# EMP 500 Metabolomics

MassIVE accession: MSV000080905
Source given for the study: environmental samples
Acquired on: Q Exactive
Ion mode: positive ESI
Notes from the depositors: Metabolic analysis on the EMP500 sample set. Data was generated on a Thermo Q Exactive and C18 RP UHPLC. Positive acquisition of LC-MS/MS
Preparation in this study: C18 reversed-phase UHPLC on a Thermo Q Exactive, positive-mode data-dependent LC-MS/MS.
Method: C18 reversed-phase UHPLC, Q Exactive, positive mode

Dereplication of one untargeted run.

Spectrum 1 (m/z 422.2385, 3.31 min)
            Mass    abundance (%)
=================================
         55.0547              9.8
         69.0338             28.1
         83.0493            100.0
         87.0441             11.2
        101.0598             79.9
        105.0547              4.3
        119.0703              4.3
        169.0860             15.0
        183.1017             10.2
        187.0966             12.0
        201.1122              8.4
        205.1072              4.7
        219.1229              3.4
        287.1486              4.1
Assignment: Likely formula C19H32O9 ([M+NH4]+, ion C19H36NO9+).
Peaks:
  m/z 287.1486 C14H23O6+
  m/z 205.1072 C9H17O5+
  m/z 201.1122 C10H17O4+
  m/z 187.0966 C9H15O4+
  m/z 183.1017 C10H15O3+
  m/z 169.0860 C9H13O3+
  m/z 119.0703 C5H11O3+
  m/z 105.0547 C4H9O3+
  m/z 101.0598 C5H9O2+
  m/z 87.0441 C4H7O2+
  m/z 83.0493 C5H7O+
  m/z 69.0338 C4H5O+
  m/z 55.0547 C4H7+

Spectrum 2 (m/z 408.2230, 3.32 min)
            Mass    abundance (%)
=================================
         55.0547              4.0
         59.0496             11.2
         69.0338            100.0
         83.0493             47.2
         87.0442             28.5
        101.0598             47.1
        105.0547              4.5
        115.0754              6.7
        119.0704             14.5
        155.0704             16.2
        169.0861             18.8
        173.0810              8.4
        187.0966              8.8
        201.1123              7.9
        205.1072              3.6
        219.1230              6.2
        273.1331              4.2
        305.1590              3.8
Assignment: Likely formula C18H30O9 ([M+NH4]+, ion C18H34NO9+).
Peaks:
  m/z 273.1331 C13H21O6+
  m/z 219.1230 C10H19O5+
  m/z 201.1123 C10H17O4+
  m/z 187.0966 C9H15O4+
  m/z 173.0810 C8H13O4+
  m/z 169.0861 C9H13O3+
  m/z 155.0704 C8H11O3+
  m/z 119.0704 C5H11O3+
  m/z 115.0754 C6H11O2+
  m/z 105.0547 C4H9O3+
  m/z 101.0598 C5H9O2+
  m/z 87.0442 C4H7O2+
  m/z 83.0493 C5H7O+
  m/z 69.0338 C4H5O+
  m/z 59.0496 C3H7O+

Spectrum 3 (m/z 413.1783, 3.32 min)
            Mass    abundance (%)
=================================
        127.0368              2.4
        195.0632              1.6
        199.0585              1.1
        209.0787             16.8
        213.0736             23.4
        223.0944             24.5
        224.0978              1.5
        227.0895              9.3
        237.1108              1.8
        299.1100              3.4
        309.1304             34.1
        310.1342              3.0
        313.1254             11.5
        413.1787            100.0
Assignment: Likely formula C18H30O9 ([M+Na]+, ion C18H30NaO9+).
Peaks:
  m/z 413.1787 C18H30NaO9+ (precursor)
  m/z 313.1254 C13H22NaO7+
  m/z 309.1304 C14H22NaO6+
  m/z 299.1100 C12H20NaO7+
  m/z 237.1108 C11H18NaO4+
  m/z 227.0895 C9H16NaO5+
  m/z 223.0944 C10H16NaO4+
  m/z 213.0736 C8H14NaO5+
  m/z 209.0787 C9H14NaO4+
  m/z 195.0632 C8H12NaO4+
  m/z 127.0368 C4H8NaO3+
Candidates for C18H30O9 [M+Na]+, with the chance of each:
  CCOC(=O)CC(C)OC(=O)CC(C)OC(=O)CC(C)OC(=O)CC(C)O (in silico) 0.19
  not listed 0.81

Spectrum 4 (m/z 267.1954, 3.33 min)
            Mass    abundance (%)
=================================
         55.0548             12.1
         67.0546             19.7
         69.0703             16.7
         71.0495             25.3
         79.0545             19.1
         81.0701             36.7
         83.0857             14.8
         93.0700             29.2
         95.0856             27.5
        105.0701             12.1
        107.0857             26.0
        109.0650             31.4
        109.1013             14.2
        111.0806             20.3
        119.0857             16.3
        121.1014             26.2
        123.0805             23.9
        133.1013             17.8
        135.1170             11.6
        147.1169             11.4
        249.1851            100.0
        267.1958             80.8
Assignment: Composition C16H27O3+; not identified further.
Peaks:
  m/z 267.1958 C16H27O3+ (precursor)
  m/z 249.1851 C16H25O2+ (loss of H2O)
  m/z 147.1169 C11H15+
  m/z 135.1170 C10H15+
  m/z 133.1013 C10H13+
  m/z 123.0805 C8H11O+
  m/z 121.1014 C9H13+
  m/z 119.0857 C9H11+
  m/z 111.0806 C7H11O+
  m/z 109.1013 C8H13+
  m/z 109.0650 C7H9O+
  m/z 107.0857 C8H11+
  m/z 105.0701 C8H9+
  m/z 95.0856 C7H11+
  m/z 93.0700 C7H9+
  m/z 83.0857 C6H11+
  m/z 81.0701 C6H9+
  m/z 79.0545 C6H7+
  m/z 71.0495 C4H7O+
  m/z 69.0703 C5H9+
  m/z 67.0546 C5H7+
  m/z 55.0548 C4H7+

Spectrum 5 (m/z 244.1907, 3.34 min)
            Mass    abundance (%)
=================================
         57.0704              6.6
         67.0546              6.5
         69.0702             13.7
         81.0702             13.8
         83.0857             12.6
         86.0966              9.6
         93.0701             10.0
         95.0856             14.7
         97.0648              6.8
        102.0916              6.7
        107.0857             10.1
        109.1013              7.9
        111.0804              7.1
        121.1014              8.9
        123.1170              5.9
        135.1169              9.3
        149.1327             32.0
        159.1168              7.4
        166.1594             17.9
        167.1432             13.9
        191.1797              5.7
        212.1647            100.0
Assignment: Likely formula C13H25NO3 ([M+H]+, ion C13H26NO3+). Likely class: Fatty Acyls.
Peaks:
  m/z 212.1647 C12H22NO2+ (loss of CH4O)
  m/z 167.1432 C11H19O+ (loss of C2H7NO2)
  m/z 166.1594 C11H20N+ (loss of C2H6O3)
  m/z 159.1168 C12H15+ (loss of CH11NO3)
  m/z 149.1327 C11H17+ (loss of C2H9NO3)
  m/z 135.1169 C10H15+
  m/z 123.1170 C9H15+
  m/z 121.1014 C9H13+
  m/z 111.0804 C7H11O+
  m/z 109.1013 C8H13+
  m/z 107.0857 C8H11+
  m/z 102.0916 C5H12NO+
  m/z 97.0648 C6H9O+
  m/z 95.0856 C7H11+
  m/z 93.0701 C7H9+
  m/z 86.0966 C5H12N+
  m/z 83.0857 C6H11+
  m/z 81.0702 C6H9+
  m/z 69.0702 C5H9+
  m/z 67.0546 C5H7+
  m/z 57.0704 C4H9+

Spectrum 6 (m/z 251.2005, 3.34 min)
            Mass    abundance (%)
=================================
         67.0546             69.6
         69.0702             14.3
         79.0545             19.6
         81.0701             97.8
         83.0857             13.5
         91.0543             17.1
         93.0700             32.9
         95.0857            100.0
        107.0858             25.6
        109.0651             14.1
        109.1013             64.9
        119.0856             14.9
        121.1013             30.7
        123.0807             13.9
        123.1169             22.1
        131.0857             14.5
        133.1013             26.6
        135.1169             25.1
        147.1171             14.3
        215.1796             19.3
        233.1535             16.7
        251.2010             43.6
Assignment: Composition C16H27O2+; not identified further.
Peaks:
  m/z 251.2010 C16H27O2+ (precursor)
  m/z 215.1796 C16H23+ (loss of 2 H2O)
  m/z 147.1171 C11H15+
  m/z 135.1169 C10H15+
  m/z 133.1013 C10H13+
  m/z 131.0857 C10H11+
  m/z 123.1169 C9H15+
  m/z 123.0807 C8H11O+
  m/z 121.1013 C9H13+
  m/z 119.0856 C9H11+
  m/z 109.1013 C8H13+
  m/z 109.0651 C7H9O+
  m/z 107.0858 C8H11+
  m/z 95.0857 C7H11+
  m/z 93.0700 C7H9+
  m/z 91.0543 C7H7+
  m/z 83.0857 C6H11+
  m/z 81.0701 C6H9+
  m/z 79.0545 C6H7+
  m/z 69.0702 C5H9+
  m/z 67.0546 C5H7+

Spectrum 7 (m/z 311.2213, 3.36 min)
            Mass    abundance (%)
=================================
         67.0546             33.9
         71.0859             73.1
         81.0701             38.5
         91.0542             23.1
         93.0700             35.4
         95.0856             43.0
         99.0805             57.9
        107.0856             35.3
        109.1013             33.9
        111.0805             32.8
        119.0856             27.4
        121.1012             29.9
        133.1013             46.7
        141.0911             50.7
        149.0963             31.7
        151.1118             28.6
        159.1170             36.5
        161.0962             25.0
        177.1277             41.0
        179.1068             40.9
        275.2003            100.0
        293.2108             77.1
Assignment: Composition C18H31O4+; not identified further.
Peaks:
  m/z 293.2108 C18H29O3+ (loss of H2O)
  m/z 275.2003 C18H27O2+ (loss of 2 H2O)
  m/z 179.1068 C11H15O2+
  m/z 177.1277 C12H17O+
  m/z 161.0962 C11H13O+
  m/z 159.1170 C12H15+
  m/z 151.1118 C10H15O+
  m/z 149.0963 C10H13O+
  m/z 141.0911 C8H13O2+
  m/z 133.1013 C10H13+
  m/z 121.1012 C9H13+
  m/z 119.0856 C9H11+
  m/z 111.0805 C7H11O+
  m/z 109.1013 C8H13+
  m/z 107.0856 C8H11+
  m/z 99.0805 C6H11O+
  m/z 95.0856 C7H11+
  m/z 93.0700 C7H9+
  m/z 91.0542 C7H7+
  m/z 81.0701 C6H9+
  m/z 71.0859 C5H11+
  m/z 67.0546 C5H7+

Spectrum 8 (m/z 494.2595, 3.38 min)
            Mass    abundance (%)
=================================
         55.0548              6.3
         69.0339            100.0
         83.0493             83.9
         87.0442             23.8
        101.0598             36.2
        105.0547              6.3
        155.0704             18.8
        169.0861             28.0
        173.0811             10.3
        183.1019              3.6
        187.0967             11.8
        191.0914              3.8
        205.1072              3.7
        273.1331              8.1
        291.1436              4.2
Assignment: Likely formula C22H36O11 ([M+NH4]+, ion C22H40NO11+). Likely class: Carboxylic acids and derivatives.
Peaks:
  m/z 291.1436 C13H23O7+
  m/z 273.1331 C13H21O6+
  m/z 187.0967 C9H15O4+
  m/z 173.0811 C8H13O4+
  m/z 169.0861 C9H13O3+
  m/z 155.0704 C8H11O3+
  m/z 105.0547 C4H9O3+
  m/z 101.0598 C5H9O2+
  m/z 87.0442 C4H7O2+
  m/z 83.0493 C5H7O+
  m/z 69.0339 C4H5O+
  m/z 55.0548 C4H7+

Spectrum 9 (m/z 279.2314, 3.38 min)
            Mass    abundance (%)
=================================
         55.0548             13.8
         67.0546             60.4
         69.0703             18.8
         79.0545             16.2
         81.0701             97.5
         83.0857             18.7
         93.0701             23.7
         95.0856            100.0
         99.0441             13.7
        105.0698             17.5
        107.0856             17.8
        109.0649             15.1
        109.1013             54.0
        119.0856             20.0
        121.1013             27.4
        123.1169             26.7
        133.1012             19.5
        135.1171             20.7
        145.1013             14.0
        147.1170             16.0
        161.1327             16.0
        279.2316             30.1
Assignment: Composition C18H31O2+; not identified further.
Peaks:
  m/z 279.2316 C18H31O2+ (precursor)
  m/z 161.1327 C12H17+
  m/z 147.1170 C11H15+
  m/z 145.1013 C11H13+
  m/z 135.1171 C10H15+
  m/z 133.1012 C10H13+
  m/z 123.1169 C9H15+
  m/z 121.1013 C9H13+
  m/z 119.0856 C9H11+
  m/z 109.1013 C8H13+
  m/z 109.0649 C7H9O+
  m/z 107.0856 C8H11+
  m/z 105.0698 C8H9+
  m/z 99.0441 C5H7O2+
  m/z 95.0856 C7H11+
  m/z 93.0701 C7H9+
  m/z 83.0857 C6H11+
  m/z 81.0701 C6H9+
  m/z 79.0545 C6H7+
  m/z 69.0703 C5H9+
  m/z 67.0546 C5H7+
  m/z 55.0548 C4H7+

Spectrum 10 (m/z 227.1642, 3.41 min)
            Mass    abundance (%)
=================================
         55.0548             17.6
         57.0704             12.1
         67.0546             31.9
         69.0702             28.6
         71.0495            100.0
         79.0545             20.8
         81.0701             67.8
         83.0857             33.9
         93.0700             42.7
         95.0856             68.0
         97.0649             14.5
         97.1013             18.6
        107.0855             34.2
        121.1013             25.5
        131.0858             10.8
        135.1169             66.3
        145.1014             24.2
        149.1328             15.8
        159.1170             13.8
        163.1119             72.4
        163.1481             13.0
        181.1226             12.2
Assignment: Composition C13H23O3+; not identified further.
Peaks:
  m/z 181.1226 C11H17O2+ (loss of C2H6O)
  m/z 163.1481 C12H19+ (loss of CH2O2 + H2O)
  m/z 163.1119 C11H15O+ (loss of C2H8O2)
  m/z 159.1170 C12H15+ (loss of CH8O3)
  m/z 149.1328 C11H17+ (loss of C2H6O3)
  m/z 145.1014 C11H13+ (loss of C2H10O3)
  m/z 135.1169 C10H15+ (loss of C3H8O3)
  m/z 131.0858 C10H11+ (loss of C3H12O3)
  m/z 121.1013 C9H13+
  m/z 107.0855 C8H11+
  m/z 97.1013 C7H13+
  m/z 97.0649 C6H9O+
  m/z 95.0856 C7H11+
  m/z 93.0700 C7H9+
  m/z 83.0857 C6H11+
  m/z 81.0701 C6H9+
  m/z 79.0545 C6H7+
  m/z 71.0495 C4H7O+
  m/z 69.0702 C5H9+
  m/z 67.0546 C5H7+
  m/z 57.0704 C4H9+
  m/z 55.0548 C4H7+

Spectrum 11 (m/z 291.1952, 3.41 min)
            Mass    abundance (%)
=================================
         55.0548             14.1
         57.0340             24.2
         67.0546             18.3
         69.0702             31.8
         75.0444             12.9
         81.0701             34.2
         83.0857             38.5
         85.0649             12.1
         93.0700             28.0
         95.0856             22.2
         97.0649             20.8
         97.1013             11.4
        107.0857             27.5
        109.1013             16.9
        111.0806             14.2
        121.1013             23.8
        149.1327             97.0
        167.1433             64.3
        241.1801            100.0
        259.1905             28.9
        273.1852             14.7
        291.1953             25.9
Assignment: Composition C18H27O3+; not identified further.
Peaks:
  m/z 291.1953 C18H27O3+ (precursor)
  m/z 273.1852 C18H25O2+ (loss of H2O)
  m/z 241.1801 C14H25O3+ (loss of C4H2)
  m/z 167.1433 C11H19O+
  m/z 149.1327 C11H17+
  m/z 121.1013 C9H13+
  m/z 111.0806 C7H11O+
  m/z 109.1013 C8H13+
  m/z 107.0857 C8H11+
  m/z 97.1013 C7H13+
  m/z 97.0649 C6H9O+
  m/z 95.0856 C7H11+
  m/z 93.0700 C7H9+
  m/z 85.0649 C5H9O+
  m/z 83.0857 C6H11+
  m/z 81.0701 C6H9+
  m/z 75.0444 C3H7O2+
  m/z 69.0702 C5H9+
  m/z 67.0546 C5H7+
  m/z 57.0340 C3H5O+
  m/z 55.0548 C4H7+

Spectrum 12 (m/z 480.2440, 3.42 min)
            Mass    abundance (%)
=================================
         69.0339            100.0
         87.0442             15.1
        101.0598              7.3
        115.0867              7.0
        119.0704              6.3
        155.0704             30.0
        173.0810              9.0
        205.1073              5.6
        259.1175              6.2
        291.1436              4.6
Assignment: Likely formula C21H34O11 ([M+NH4]+, ion C21H38NO11+).
Peaks:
  m/z 291.1436 C13H23O7+
  m/z 259.1175 C12H19O6+
  m/z 205.1073 C9H17O5+
  m/z 173.0810 C8H13O4+
  m/z 155.0704 C8H11O3+
  m/z 119.0704 C5H11O3+
  m/z 101.0598 C5H9O2+
  m/z 87.0442 C4H7O2+
  m/z 69.0339 C4H5O+
Candidates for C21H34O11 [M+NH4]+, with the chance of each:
  COC(=O)CC(C)OC(=O)CC(C)OC(=O)CC(C)OC(=O)CC(C)OC(=O)CC(C)O (in silico) 0.20
  not listed 0.80

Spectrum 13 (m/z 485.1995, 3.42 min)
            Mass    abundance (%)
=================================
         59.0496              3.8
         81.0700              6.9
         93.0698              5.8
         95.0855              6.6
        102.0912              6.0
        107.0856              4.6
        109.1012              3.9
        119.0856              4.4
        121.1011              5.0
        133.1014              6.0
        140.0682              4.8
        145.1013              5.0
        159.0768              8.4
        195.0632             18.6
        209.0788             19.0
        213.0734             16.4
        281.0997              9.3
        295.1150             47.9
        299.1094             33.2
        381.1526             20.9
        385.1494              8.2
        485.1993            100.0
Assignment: Likely formula C21H34O11 ([M+Na]+, ion C21H34NaO11+).
Peaks:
  m/z 485.1993 C21H34NaO11+ (precursor)
  m/z 299.1094 C12H20NaO7+
  m/z 295.1150 C13H20NaO6+
  m/z 281.0997 C12H18NaO6+
  m/z 213.0734 C8H14NaO5+
  m/z 209.0788 C9H14NaO4+
  m/z 195.0632 C8H12NaO4+
  m/z 145.1013 C11H13+
  m/z 133.1014 C10H13+
  m/z 121.1011 C9H13+
  m/z 119.0856 C9H11+
  m/z 109.1012 C8H13+
  m/z 107.0856 C8H11+
  m/z 95.0855 C7H11+
  m/z 93.0698 C7H9+
  m/z 81.0700 C6H9+
  m/z 59.0496 C3H7O+

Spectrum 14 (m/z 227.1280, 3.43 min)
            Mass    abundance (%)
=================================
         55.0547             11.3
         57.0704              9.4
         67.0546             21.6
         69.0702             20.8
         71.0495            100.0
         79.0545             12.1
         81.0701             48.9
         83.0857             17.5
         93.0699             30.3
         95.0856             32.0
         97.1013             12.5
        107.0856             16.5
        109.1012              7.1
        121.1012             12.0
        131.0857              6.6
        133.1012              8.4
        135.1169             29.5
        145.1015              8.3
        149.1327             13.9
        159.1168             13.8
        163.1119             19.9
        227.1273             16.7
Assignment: Composition C12H19O4+; not identified further.
Peaks:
  m/z 227.1273 C12H19O4+ (precursor)
  m/z 163.1119 C11H15O+ (loss of CH2O2 + H2O)
  m/z 149.1327 C11H17+ (loss of CH2O4)
  m/z 145.1015 C11H13+ (loss of CH6O4)
  m/z 135.1169 C10H15+ (loss of C2H4O4)
  m/z 133.1012 C10H13+ (loss of C2H6O4)
  m/z 131.0857 C10H11+ (loss of C2H8O4)
  m/z 121.1012 C9H13+
  m/z 109.1012 C8H13+
  m/z 107.0856 C8H11+
  m/z 97.1013 C7H13+
  m/z 95.0856 C7H11+
  m/z 93.0699 C7H9+
  m/z 83.0857 C6H11+
  m/z 81.0701 C6H9+
  m/z 79.0545 C6H7+
  m/z 71.0495 C4H7O+
  m/z 69.0702 C5H9+
  m/z 67.0546 C5H7+
  m/z 57.0704 C4H9+
  m/z 55.0547 C4H7+

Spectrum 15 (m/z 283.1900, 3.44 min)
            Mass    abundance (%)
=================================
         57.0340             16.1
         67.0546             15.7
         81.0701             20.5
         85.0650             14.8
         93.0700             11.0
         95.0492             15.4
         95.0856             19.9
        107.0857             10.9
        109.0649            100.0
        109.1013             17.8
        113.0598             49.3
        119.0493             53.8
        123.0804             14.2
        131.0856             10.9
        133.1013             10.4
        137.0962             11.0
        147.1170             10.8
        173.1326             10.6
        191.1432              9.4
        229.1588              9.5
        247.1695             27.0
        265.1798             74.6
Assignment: Likely formula C16H26O4 ([M+H]+, ion C16H27O4+).
Peaks:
  m/z 265.1798 C16H25O3+ (loss of H2O)
  m/z 247.1695 C16H23O2+ (loss of 2 H2O)
  m/z 229.1588 C16H21O+ (loss of 3 H2O)
  m/z 191.1432 C13H19O+ (loss of C3H8O3)
  m/z 173.1326 C13H17+
  m/z 147.1170 C11H15+
  m/z 137.0962 C9H13O+
  m/z 133.1013 C10H13+
  m/z 131.0856 C10H11+
  m/z 123.0804 C8H11O+
  m/z 119.0493 C8H7O+
  m/z 113.0598 C6H9O2+
  m/z 109.1013 C8H13+
  m/z 109.0649 C7H9O+
  m/z 107.0857 C8H11+
  m/z 95.0856 C7H11+
  m/z 95.0492 C6H7O+
  m/z 93.0700 C7H9+
  m/z 85.0650 C5H9O+
  m/z 81.0701 C6H9+
  m/z 67.0546 C5H7+
  m/z 57.0340 C3H5O+

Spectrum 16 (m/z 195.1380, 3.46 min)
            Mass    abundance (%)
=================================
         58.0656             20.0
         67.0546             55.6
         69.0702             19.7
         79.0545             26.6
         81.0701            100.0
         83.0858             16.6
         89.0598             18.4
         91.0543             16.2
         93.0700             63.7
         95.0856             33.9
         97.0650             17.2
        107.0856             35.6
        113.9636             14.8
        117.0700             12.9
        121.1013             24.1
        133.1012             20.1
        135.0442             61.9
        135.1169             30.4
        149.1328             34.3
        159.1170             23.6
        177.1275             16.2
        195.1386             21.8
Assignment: Composition C12H19O2+; not identified further.
Peaks:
  m/z 195.1386 C12H19O2+ (precursor)
  m/z 177.1275 C12H17O+ (loss of H2O)
  m/z 159.1170 C12H15+ (loss of 2 H2O)
  m/z 149.1328 C11H17+ (loss of CH2O2)
  m/z 135.1169 C10H15+ (loss of C2H4O2)
  m/z 133.1012 C10H13+ (loss of C2H6O2)
  m/z 121.1013 C9H13+ (loss of C3H6O2)
  m/z 117.0700 C9H9+ (loss of C3H10O2)
  m/z 107.0856 C8H11+ (loss of C4H8O2)
  m/z 97.0650 C6H9O+ (loss of C6H10O)
  m/z 95.0856 C7H11+
  m/z 93.0700 C7H9+
  m/z 91.0543 C7H7+
  m/z 83.0858 C6H11+
  m/z 81.0701 C6H9+
  m/z 79.0545 C6H7+
  m/z 69.0702 C5H9+
  m/z 67.0546 C5H7+

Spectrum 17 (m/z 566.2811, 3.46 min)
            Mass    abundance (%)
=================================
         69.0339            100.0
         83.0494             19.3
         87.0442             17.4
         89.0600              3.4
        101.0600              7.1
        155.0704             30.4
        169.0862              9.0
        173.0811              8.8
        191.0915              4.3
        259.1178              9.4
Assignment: Likely formula C25H40O13 ([M+NH4]+, ion C25H44NO13+). Likely class: Carboxylic acids and derivatives.
Peaks:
  m/z 259.1178 C12H19O6+
  m/z 191.0915 C8H15O5+
  m/z 173.0811 C8H13O4+
  m/z 169.0862 C9H13O3+
  m/z 155.0704 C8H11O3+
  m/z 101.0600 C5H9O2+
  m/z 87.0442 C4H7O2+
  m/z 83.0494 C5H7O+
  m/z 69.0339 C4H5O+
Candidates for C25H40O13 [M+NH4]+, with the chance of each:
  COC(=O)CC(C)OC(=O)CC(C)OC(=O)CC(C)OC(=O)CC(C)OC(=O)CC(C)OC(=O)CC(C)O (in silico) 0.20
  not listed 0.80

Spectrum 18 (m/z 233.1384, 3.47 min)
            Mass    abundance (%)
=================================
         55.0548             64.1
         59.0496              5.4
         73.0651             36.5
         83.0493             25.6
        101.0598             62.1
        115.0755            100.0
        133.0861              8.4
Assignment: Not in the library, but it fragments like Ethylene glycol diglycidyl ether (C(COCC1CO1)OCC1CO1) offset by +58.0419 = +C3H6O. Formula C11H20O5, [M+H]+. The scaffold is a hypothesis.
Peaks:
  m/z 133.0861 C6H13O3+
  m/z 115.0755 C6H11O2+
  m/z 101.0598 C5H9O2+
  m/z 83.0493 C5H7O+
  m/z 73.0651 C4H9O+
  m/z 59.0496 C3H7O+
  m/z 55.0548 C4H7+

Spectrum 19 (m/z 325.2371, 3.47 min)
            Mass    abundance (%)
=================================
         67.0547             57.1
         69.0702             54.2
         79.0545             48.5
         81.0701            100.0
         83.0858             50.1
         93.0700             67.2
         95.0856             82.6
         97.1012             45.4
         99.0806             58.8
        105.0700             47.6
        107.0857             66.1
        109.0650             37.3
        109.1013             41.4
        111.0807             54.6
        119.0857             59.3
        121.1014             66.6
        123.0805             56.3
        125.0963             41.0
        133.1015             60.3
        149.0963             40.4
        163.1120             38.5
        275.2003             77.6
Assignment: Composition C19H33O4+; not identified further.
Peaks:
  m/z 275.2003 C18H27O2+ (loss of CH6O2)
  m/z 163.1120 C11H15O+
  m/z 149.0963 C10H13O+
  m/z 133.1015 C10H13+
  m/z 125.0963 C8H13O+
  m/z 123.0805 C8H11O+
  m/z 121.1014 C9H13+
  m/z 119.0857 C9H11+
  m/z 111.0807 C7H11O+
  m/z 109.1013 C8H13+
  m/z 109.0650 C7H9O+
  m/z 107.0857 C8H11+
  m/z 105.0700 C8H9+
  m/z 99.0806 C6H11O+
  m/z 97.1012 C7H13+
  m/z 95.0856 C7H11+
  m/z 93.0700 C7H9+
  m/z 83.0858 C6H11+
  m/z 81.0701 C6H9+
  m/z 79.0545 C6H7+
  m/z 69.0702 C5H9+
  m/z 67.0547 C5H7+

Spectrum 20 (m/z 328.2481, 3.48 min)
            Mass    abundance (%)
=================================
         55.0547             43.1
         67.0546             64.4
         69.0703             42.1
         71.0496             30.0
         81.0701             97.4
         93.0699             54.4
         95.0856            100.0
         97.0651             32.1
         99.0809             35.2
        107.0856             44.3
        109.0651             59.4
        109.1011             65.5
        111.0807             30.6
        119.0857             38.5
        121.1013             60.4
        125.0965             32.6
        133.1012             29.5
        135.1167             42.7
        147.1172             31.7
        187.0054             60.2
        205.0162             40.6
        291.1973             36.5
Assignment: Composition C18H34NO4+; not identified further.
Peaks:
  m/z 147.1172 C11H15+
  m/z 135.1167 C10H15+
  m/z 133.1012 C10H13+
  m/z 125.0965 C8H13O+
  m/z 121.1013 C9H13+
  m/z 119.0857 C9H11+
  m/z 111.0807 C7H11O+
  m/z 109.1011 C8H13+
  m/z 109.0651 C7H9O+
  m/z 107.0856 C8H11+
  m/z 99.0809 C6H11O+
  m/z 97.0651 C6H9O+
  m/z 95.0856 C7H11+
  m/z 93.0699 C7H9+
  m/z 81.0701 C6H9+
  m/z 71.0496 C4H7O+
  m/z 69.0703 C5H9+
  m/z 67.0546 C5H7+
  m/z 55.0547 C4H7+

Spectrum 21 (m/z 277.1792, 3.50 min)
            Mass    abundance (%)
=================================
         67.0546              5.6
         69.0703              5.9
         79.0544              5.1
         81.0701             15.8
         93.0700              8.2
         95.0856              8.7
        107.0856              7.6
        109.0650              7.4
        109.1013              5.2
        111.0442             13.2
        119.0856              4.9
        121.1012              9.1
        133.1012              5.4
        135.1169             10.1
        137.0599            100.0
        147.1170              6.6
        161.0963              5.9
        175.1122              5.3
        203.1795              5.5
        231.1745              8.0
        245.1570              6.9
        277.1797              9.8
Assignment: Composition C17H25O3+; not identified further.
Peaks:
  m/z 277.1797 C17H25O3+ (precursor)
  m/z 231.1745 C16H23O+ (loss of CH2O2)
  m/z 203.1795 C15H23+ (loss of C2H2O3)
  m/z 175.1122 C12H15O+
  m/z 161.0963 C11H13O+
  m/z 147.1170 C11H15+
  m/z 137.0599 C8H9O2+
  m/z 135.1169 C10H15+
  m/z 133.1012 C10H13+
  m/z 121.1012 C9H13+
  m/z 119.0856 C9H11+
  m/z 111.0442 C6H7O2+
  m/z 109.1013 C8H13+
  m/z 109.0650 C7H9O+
  m/z 107.0856 C8H11+
  m/z 95.0856 C7H11+
  m/z 93.0700 C7H9+
  m/z 81.0701 C6H9+
  m/z 79.0544 C6H7+
  m/z 69.0703 C5H9+
  m/z 67.0546 C5H7+

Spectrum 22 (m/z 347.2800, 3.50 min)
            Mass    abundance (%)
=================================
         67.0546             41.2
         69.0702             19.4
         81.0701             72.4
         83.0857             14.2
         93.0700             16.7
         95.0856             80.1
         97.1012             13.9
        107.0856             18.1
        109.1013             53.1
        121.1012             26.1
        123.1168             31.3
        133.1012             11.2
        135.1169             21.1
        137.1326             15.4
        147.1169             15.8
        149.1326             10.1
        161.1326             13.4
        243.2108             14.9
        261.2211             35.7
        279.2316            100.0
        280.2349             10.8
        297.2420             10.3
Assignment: Likely formula C19H38O5 ([M+H]+, ion C19H39O5+). Likely class: Fatty Acyls.
Peaks:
  m/z 297.2420 C18H33O3+ (loss of CH6O2)
  m/z 279.2316 C18H31O2+ (loss of CH8O3)
  m/z 261.2211 C18H29O+ (loss of CH10O4)
  m/z 243.2108 C18H27+
  m/z 161.1326 C12H17+
  m/z 149.1326 C11H17+
  m/z 147.1169 C11H15+
  m/z 137.1326 C10H17+
  m/z 135.1169 C10H15+
  m/z 133.1012 C10H13+
  m/z 123.1168 C9H15+
  m/z 121.1012 C9H13+
  m/z 109.1013 C8H13+
  m/z 107.0856 C8H11+
  m/z 97.1012 C7H13+
  m/z 95.0856 C7H11+
  m/z 93.0700 C7H9+
  m/z 83.0857 C6H11+
  m/z 81.0701 C6H9+
  m/z 69.0702 C5H9+
  m/z 67.0546 C5H7+
Candidates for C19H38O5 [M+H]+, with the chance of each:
  methyl 9,10,18-trihydroxyoctadecanoate, COC(=O)CCCCCCCC(O)C(O)CCCCCCCCO 0.04
  9,18-dihydroxy-10-methoxyoctadecanoic acid, COC(CCCCCCCCO)C(O)CCCCCCCC(=O)O 0.04
  10,18-dihydroxy-9-methoxyoctadecanoic acid, COC(CCCCCCCC(=O)O)C(O)CCCCCCCCO 0.04
  not listed 0.88

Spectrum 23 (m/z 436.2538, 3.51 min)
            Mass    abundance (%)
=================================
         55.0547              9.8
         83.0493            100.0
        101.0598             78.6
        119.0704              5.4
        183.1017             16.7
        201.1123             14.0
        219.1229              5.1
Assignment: Likely formula C20H34O9 ([M+NH4]+, ion C20H38NO9+).
Peaks:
  m/z 219.1229 C10H19O5+
  m/z 201.1123 C10H17O4+
  m/z 183.1017 C10H15O3+
  m/z 119.0704 C5H11O3+
  m/z 101.0598 C5H9O2+
  m/z 83.0493 C5H7O+
  m/z 55.0547 C4H7+

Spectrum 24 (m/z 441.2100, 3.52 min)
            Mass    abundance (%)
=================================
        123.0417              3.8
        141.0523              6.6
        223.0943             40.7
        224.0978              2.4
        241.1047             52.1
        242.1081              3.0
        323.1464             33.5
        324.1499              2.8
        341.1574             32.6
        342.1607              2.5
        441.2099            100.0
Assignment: Likely formula C20H34O9 ([M+Na]+, ion C20H34NaO9+).
Peaks:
  m/z 441.2099 C20H34NaO9+ (precursor)
  m/z 341.1574 C15H26NaO7+
  m/z 323.1464 C15H24NaO6+
  m/z 241.1047 C10H18NaO5+
  m/z 223.0943 C10H16NaO4+
  m/z 141.0523 C5H10NaO3+
  m/z 123.0417 C5H8NaO2+

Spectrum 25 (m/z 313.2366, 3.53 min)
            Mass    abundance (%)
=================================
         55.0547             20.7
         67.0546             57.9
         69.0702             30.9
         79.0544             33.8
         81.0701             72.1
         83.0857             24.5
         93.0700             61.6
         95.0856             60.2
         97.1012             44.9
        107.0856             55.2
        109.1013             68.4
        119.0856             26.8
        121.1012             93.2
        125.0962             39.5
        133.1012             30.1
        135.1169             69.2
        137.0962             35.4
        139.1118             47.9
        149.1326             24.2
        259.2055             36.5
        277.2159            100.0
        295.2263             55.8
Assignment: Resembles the [M+H-H2O]+ spectrum of FA 18:2;O3 (m/z 311.2217); the precursor differs by +H2. Ion formula C18H33O4+. Most simply two more hydrogens (a reduced form), position undetermined. Treat the relationship as a lead only.
Peaks:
  m/z 295.2263 C18H31O3+ (loss of H2O)
  m/z 277.2159 C18H29O2+ (loss of 2 H2O)
  m/z 259.2055 C18H27O+ (loss of 3 H2O)
  m/z 149.1326 C11H17+
  m/z 139.1118 C9H15O+
  m/z 137.0962 C9H13O+
  m/z 135.1169 C10H15+
  m/z 133.1012 C10H13+
  m/z 125.0962 C8H13O+
  m/z 121.1012 C9H13+
  m/z 119.0856 C9H11+
  m/z 109.1013 C8H13+
  m/z 107.0856 C8H11+
  m/z 97.1012 C7H13+
  m/z 95.0856 C7H11+
  m/z 93.0700 C7H9+
  m/z 83.0857 C6H11+
  m/z 81.0701 C6H9+
  m/z 79.0544 C6H7+
  m/z 69.0702 C5H9+
  m/z 67.0546 C5H7+
  m/z 55.0547 C4H7+
